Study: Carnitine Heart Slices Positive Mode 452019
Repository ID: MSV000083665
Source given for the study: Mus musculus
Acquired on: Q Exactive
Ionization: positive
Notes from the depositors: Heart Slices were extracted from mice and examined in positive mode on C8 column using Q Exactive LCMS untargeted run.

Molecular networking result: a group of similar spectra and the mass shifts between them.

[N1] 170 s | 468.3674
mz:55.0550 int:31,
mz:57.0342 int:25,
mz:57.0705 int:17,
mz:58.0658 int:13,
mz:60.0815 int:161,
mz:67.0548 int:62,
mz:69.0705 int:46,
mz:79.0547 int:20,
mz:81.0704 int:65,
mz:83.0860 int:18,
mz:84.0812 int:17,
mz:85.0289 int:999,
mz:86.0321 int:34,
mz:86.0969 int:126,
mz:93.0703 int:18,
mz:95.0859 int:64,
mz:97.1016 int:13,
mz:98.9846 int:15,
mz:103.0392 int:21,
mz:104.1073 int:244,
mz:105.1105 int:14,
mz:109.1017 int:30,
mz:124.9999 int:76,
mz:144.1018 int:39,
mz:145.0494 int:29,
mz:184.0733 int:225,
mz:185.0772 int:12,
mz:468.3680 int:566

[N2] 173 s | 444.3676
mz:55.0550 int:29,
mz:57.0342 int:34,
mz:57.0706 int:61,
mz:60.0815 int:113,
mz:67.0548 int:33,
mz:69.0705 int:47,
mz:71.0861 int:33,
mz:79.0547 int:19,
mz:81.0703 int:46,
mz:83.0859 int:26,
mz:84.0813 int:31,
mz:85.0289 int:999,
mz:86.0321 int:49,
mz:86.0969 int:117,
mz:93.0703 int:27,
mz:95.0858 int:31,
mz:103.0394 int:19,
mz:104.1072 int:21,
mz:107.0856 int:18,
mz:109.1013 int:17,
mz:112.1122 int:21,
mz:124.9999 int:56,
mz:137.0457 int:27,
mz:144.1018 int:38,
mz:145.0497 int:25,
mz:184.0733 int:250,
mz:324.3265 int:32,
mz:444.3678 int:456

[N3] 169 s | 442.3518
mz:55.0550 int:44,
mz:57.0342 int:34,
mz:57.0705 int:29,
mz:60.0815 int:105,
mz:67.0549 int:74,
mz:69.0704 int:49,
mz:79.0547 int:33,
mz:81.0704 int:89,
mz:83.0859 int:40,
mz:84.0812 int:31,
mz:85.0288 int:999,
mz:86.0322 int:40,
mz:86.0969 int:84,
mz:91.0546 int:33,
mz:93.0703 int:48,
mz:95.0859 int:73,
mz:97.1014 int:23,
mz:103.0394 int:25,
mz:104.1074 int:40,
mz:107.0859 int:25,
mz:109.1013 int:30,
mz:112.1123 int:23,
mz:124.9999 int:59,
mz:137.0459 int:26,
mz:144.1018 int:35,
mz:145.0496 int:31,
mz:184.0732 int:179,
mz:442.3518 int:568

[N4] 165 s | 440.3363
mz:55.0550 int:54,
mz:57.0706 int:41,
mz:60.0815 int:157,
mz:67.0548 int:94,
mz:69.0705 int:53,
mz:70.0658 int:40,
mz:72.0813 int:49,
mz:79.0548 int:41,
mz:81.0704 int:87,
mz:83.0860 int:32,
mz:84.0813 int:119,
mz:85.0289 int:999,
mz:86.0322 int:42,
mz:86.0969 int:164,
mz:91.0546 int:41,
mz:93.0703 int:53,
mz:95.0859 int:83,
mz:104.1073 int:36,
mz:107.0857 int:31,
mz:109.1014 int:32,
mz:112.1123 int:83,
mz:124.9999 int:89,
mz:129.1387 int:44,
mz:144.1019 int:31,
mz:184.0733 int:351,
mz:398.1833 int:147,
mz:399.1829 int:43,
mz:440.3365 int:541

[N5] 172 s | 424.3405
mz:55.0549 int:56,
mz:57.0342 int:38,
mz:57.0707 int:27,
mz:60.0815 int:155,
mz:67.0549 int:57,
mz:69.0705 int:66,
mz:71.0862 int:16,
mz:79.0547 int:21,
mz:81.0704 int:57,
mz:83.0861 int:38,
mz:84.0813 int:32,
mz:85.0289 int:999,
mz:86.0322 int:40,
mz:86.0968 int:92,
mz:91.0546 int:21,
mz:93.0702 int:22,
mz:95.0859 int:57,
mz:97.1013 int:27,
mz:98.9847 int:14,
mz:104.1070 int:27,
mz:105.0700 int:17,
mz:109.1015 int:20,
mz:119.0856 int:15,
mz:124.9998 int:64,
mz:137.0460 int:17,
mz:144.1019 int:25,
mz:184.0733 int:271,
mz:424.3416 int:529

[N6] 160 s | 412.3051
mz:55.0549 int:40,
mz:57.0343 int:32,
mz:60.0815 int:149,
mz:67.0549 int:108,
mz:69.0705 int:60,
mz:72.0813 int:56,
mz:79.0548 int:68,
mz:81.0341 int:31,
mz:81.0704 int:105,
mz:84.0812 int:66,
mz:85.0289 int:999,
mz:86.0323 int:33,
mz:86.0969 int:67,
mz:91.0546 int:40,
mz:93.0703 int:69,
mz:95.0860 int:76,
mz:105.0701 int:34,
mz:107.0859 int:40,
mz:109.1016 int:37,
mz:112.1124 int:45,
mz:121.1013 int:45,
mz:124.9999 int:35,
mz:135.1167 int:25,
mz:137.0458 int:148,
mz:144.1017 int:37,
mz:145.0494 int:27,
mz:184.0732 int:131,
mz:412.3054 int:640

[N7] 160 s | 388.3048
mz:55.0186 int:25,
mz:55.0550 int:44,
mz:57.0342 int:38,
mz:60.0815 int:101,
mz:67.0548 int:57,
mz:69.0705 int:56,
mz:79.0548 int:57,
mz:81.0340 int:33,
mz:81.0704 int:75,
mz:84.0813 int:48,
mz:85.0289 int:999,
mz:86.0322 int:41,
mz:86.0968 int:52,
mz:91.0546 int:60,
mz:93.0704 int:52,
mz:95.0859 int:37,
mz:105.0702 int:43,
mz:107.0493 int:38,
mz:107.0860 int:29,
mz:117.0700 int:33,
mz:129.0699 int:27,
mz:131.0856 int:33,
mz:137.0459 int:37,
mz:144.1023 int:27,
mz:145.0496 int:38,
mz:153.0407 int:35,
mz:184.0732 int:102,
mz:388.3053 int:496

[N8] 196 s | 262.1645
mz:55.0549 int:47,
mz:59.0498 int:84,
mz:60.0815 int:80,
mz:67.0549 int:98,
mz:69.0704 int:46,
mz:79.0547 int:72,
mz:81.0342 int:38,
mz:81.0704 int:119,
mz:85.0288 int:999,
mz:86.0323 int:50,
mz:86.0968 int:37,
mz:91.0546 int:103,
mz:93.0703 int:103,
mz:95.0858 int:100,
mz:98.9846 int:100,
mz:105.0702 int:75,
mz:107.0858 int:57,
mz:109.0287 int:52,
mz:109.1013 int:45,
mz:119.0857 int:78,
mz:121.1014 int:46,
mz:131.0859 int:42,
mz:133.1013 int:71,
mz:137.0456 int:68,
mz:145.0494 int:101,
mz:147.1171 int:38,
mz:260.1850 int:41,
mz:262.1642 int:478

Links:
N3 = N6 +C2H6 (30.0468)
N4 = N6 +C2H4 (28.0312)
N6 = N7 +C2 (24.0003)
N6 = N8 +C11H18 (150.1406)
N3 = N5 +H2O (18.0113)
N2 = N3 +H2 (2.0158)
N1 = N3 +C2H2 (26.0156)

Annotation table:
N6: [M+H]+ of CAR 16:2;O, C23H41NO5 (rule-based lipid annotation).
N3: Peaks explained: 95.0859 C7H11+, 86.0969 C5H12N+, 85.0288 C4H5O2+, 81.0704 C6H9+, 67.0549 C5H7+, 60.0815 C3H10N+. Fragments are those of a acylcarnitine. Mass fits CAR 18:1;O, C25H47NO5, as [M+H]+.
N4: Fragments are those of a acylcarnitine. Mass fits CAR 18:2;O, C25H45NO5, as [M+H]+.
N7: Level 3: CAR 14:0;O | C21H41NO5 | [M+H]+.
N8: CAR 5:0;O, C12H23NO5, [M+H]+; acylcarnitine by its class-specific fragments. The places of the oxygens and of any double bond are not determined.
N5: Assigned ions: 86.0968 C5H12N+, 85.0289 C4H5O2+, 69.0705 C5H9+, 60.0815 C3H10N+. The ion is C25H46NO4+. Class: Fatty Acyls. (p = 0.99)
N2: Fragments are those of a acylcarnitine. Mass fits CAR 18:0;O, C25H49NO5, as [M+H]+.
N1: Level 3: CAR 20:2;O | C27H49NO5 | [M+H]+.
